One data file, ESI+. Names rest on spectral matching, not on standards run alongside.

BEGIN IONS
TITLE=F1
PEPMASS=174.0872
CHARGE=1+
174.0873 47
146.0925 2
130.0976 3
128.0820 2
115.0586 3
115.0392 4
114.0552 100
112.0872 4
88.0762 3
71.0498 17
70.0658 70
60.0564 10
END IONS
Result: Peaks explained: 114.0552 C5H8NO2+, 70.0658 C4H8N+. Ion C6H12N3O3+, likely [M+H]+ of C6H11N3O3; structure open. Likely class: Carboxylic acids and derivatives. It comes off at 533 s. Energy setting: 35.
Structure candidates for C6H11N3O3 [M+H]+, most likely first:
- 2-oxoarginine, N=C(N)NCCCC(=O)C(=O)O: 0.54
- none of these: 0.46

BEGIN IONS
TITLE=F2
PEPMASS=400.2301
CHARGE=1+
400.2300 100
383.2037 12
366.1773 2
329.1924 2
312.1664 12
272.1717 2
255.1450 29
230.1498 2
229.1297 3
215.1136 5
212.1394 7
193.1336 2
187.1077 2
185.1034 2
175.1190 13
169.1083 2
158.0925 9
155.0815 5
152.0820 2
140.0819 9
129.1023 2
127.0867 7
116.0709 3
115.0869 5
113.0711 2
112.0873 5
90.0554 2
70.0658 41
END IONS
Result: Main product ions: 255.1450 C11H19N4O3+, 70.0658 C4H8N+. Ion C16H30N7O5+, likely [M+H]+ of C16H29N7O5; structure open. Likely class: Polypeptides. It comes off at 535 s. Energy setting: 35.

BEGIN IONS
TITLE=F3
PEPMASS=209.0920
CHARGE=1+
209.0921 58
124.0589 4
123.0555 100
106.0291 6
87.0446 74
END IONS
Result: Peaks explained: 123.0555 C6H7N2O+, 87.0446 C4H7O2+. Composition C10H13N2O3+; not identified further. It comes off at 536 s. Energy setting: 35.

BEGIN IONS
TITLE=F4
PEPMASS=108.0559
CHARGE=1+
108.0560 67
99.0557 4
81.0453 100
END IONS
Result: Ion C5H6N3+, likely [M+H]+ of C5H5N3; structure open. It comes off at 538 s. Energy setting: 35.
Structure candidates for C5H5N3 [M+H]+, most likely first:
- 2-(1H-imidazol-5-yl)acetonitrile, N#CCc1cnc[nH]1: 0.12
- 2-(1H-pyrazol-5-yl)acetonitrile, N#CCc1ccn[nH]1: 0.05
- none of these: 0.83

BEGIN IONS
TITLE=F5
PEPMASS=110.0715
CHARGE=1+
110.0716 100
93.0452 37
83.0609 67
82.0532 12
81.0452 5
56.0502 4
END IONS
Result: Assigned ions: 93.0452 C5H5N2+, 83.0609 C4H7N2+. Composition C5H8N3+; not identified further. Possibly formed in the source. It comes off at 540 s. Energy setting: 35.

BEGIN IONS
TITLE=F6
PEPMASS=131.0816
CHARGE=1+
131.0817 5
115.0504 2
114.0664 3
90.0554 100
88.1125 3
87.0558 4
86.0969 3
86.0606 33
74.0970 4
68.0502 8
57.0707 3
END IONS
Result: Assigned ions: 90.0554 C3H8NO2+, 86.0606 C4H8NO+, 68.0502 C4H6N+. Composition C5H11N2O2+; not identified further. Likely class: Carboxylic acids and derivatives. It comes off at 542 s. Energy setting: 35.

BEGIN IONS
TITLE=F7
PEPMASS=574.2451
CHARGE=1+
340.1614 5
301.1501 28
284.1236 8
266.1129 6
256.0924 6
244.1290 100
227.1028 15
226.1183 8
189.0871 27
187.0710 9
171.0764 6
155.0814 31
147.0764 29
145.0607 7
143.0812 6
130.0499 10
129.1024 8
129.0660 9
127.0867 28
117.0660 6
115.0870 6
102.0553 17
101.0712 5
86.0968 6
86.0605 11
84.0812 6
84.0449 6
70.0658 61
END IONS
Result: Main product ions: 301.1501 C11H25O9+, 244.1290 C10H18N3O4+, 155.0814 C7H11N2O2+, 147.0764 C5H11N2O3+, 127.0867 C6H11N2O+, 70.0658 C4H8N+. Ion C22H36N7O11+, likely [M+H]+ of C22H35N7O11; structure open. Likely class: Polypeptides. It comes off at 544 s. Energy setting: 35.
Structure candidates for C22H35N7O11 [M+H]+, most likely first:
- NCC(=O)NC(CO)C(=O)NC(CCC(=O)O)C(=O)NCC(=O)N1CCCC1C(=O)NC(CCC(N)=O)C(=O)O (in silico): 0.10
- none of these: 0.90

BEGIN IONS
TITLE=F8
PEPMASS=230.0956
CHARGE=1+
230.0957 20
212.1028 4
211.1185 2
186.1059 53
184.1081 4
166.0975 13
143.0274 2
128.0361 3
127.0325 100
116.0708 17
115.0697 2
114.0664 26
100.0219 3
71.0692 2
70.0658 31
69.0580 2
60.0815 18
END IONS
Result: Fragments: 186.1059 C8H16N3S+, 127.0325 C5H7N2S+. [M+H]+ of C9H15N3O2S. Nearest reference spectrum Ergothioneine, C[N+](C)(C)C(Cc1c[nH]c(=S)[nH]1)C(=O)[O-]; the fit is partial, so an isomer is as likely. Class: Organic acids and derivatives > Carboxylic acids and derivatives. It comes off at 548 s. Energy setting: 35.

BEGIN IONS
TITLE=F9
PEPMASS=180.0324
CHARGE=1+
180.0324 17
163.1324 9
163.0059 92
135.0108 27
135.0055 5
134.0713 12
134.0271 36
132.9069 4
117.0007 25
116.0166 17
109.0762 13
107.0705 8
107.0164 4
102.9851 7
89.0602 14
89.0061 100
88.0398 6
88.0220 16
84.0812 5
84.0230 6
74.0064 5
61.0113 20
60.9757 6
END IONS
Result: The precursor loses H3N (ammonia) to 163.0059, CH2O2 (formic acid (or H2O + CO)) to 134.0271. Level 2: S-carboxymethyl-l-cysteine | C5H9NO4S | [M+H]+ | NC(CSCC(=O)O)C(=O)O Stereochemistry is not determined. (Organic acids and derivatives / Carboxylic acids and derivatives). It comes off at 551 s. Energy setting: 35.

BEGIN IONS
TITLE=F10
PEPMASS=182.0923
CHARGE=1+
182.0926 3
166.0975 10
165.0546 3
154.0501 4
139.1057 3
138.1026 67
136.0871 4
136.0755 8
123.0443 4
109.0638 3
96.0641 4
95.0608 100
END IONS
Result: Composition C8H12N3O2+; not identified further. It comes off at 551 s. Energy setting: 35.

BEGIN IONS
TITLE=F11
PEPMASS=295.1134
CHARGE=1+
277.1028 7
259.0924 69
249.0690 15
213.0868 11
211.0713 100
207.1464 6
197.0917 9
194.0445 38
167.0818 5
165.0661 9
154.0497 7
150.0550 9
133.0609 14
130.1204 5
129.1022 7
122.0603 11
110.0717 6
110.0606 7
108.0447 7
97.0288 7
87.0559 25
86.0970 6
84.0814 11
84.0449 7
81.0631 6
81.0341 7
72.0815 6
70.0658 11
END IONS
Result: Main product ions: 259.0924 C10H15N2O6+, 211.0713 C9H11N2O4+, 194.0445 C9H8NO4+, 87.0559 C3H7N2O+. Ion C10H19N2O8+, likely [M+H]+ of C10H18N2O8; structure open. It comes off at 555 s. Energy setting: 35.

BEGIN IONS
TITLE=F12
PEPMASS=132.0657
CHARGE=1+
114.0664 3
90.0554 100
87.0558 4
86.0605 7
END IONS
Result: Fragments: 90.0554 C3H8NO2+, 86.0605 C4H8NO+. Ion C5H10NO3+, likely [M+H]+ of C5H9NO3; structure open. Likely class: Carboxylic acids and derivatives. It comes off at 555 s. Energy setting: 35.
Structure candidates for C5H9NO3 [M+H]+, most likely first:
- N-acetylalanine, CC(=O)NC(C)C(=O)O: 0.28
- none of these: 0.72

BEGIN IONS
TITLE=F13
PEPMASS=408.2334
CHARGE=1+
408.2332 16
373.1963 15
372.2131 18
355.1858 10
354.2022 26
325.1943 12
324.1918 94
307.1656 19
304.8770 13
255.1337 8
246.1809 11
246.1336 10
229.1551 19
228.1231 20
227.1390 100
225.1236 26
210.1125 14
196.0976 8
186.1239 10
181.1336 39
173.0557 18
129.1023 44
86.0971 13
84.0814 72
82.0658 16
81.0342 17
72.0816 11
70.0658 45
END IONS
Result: Assigned ions: 324.1918 C16H26N3O4+, 227.1390 C11H19N2O3+. Ion C17H34N3O8+, likely [M+H]+ of C17H33N3O8; structure open. Likely class: Carboxylic acids and derivatives. It comes off at 556 s. Energy setting: 35.
Structure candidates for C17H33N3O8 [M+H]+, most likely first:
- CC(C)C(NC(=O)C(N)CCCCNCC(=O)C(O)C(O)C(O)CO)C(=O)O (in silico): 0.13
- none of these: 0.87

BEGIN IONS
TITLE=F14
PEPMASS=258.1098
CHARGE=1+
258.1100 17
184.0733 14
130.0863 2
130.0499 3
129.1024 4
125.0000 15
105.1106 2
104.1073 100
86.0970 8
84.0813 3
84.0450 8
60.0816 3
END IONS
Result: Fragments: 184.0733 C5H15NO4P+, 125.0000 C2H6O4P+, 104.1073 C5H14NO+, 86.0970 C5H12N+. Putatively Glycero-3-phosphocholine (C8H21NO6P, [M]+): C[N+](C)(C)CCOP(=O)(O)OCC(O)CO. Belongs to Lipids and lipid-like molecules > Glycerophospholipids. It comes off at 557 s. Energy setting: 35.

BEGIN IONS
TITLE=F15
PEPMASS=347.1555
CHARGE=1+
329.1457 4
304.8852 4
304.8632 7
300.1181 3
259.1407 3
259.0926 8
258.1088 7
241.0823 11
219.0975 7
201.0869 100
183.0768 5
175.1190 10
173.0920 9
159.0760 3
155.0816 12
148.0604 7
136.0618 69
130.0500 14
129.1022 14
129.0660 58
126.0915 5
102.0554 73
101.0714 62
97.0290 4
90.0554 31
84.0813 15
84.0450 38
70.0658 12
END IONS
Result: Fragments: 201.0869 C8H13N2O4+, 129.0660 C5H9N2O2+, 102.0554 C4H8NO2+, 101.0714 C4H9N2O+. Ion C13H23N4O7+, likely [M+H]+ of C13H22N4O7; structure open. It comes off at 557 s. Energy setting: 35.

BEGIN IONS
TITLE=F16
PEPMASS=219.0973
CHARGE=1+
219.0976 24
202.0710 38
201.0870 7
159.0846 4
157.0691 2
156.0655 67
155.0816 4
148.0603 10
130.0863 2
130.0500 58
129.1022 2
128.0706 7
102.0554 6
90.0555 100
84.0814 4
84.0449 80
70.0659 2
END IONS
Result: Fragments: 156.0655 C7H10NO3+, 130.0500 C5H8NO3+, 90.0555 C3H8NO2+, 84.0449 C4H6NO+. Composition C8H15N2O5+; not identified further. Likely class: Carboxylic acids and derivatives. It comes off at 561 s. Energy setting: 35.

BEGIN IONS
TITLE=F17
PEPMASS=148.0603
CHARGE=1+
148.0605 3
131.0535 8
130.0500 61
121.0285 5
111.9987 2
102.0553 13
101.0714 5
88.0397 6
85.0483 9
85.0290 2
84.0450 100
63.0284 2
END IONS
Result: Fragments: 130.0500 C5H8NO3+, 102.0553 C4H8NO2+, 85.0290 C4H5O2+, 84.0450 C4H6NO+. C5H9NO4, seen as [M+H]+. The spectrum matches glutamic acid, OC(=O)CCC(N)C(=O)O (MSI level 2). (Carboxylic acids and derivatives). It comes off at 562 s. Energy setting: 35.

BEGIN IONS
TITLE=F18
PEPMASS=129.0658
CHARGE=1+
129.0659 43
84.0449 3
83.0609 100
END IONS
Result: Composition C5H9N2O2+; not identified further. Likely class: Carboxylic acids and derivatives. It comes off at 563 s. Energy setting: 35.
Structure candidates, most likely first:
- Glutamine, NC(=O)CCC(N)C(=O)O as [M+H-H2O]+: 0.30
- 2-Amino-4-cyanobutanoic acid, N#CCCC(N)C(=O)O as [M+H]+: 0.17
- 5-amino-3,4-dihydro-2H-pyrrole-2-carboxylic acid, NC1=NC(C(=O)O)CC1 as [M+H]+: 0.06
- none of these: 0.47

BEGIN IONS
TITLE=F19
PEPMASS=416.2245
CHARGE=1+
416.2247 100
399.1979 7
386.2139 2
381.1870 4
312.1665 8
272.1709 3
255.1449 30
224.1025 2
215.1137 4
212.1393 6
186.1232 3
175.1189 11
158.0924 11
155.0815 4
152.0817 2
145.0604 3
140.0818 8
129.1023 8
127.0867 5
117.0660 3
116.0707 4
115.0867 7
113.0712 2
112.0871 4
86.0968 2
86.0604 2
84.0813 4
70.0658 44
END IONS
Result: Assigned ions: 255.1449 C11H19N4O3+, 70.0658 C4H8N+. Ion C16H30N7O6+, likely [M+H]+ of C16H29N7O6; structure open. Likely class: Polypeptides. It comes off at 563 s. Energy setting: 35.

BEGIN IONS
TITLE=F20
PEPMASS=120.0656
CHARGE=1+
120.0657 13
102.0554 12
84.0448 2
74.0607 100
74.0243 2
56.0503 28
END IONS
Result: Peaks explained: 102.0554 C4H8NO2+, 74.0607 C3H8NO+, 56.0503 C3H6N+. Composition C4H10NO3+; not identified further. Likely class: Carboxylic acids and derivatives. It comes off at 564 s. Energy setting: 35.

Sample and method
Organism or sample type: Bacteroides fragilis
Acquired on: Thermo Q-Exactive HF
Preparation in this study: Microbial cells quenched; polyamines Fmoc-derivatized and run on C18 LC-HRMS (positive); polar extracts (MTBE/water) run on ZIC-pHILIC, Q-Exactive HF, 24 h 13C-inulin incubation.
Method: HILIC-HRMS
Strain: ATCC 25285
Time: 24 h
Treatment: 13C-labelled inulin tracer
Material: microbial cells
Study: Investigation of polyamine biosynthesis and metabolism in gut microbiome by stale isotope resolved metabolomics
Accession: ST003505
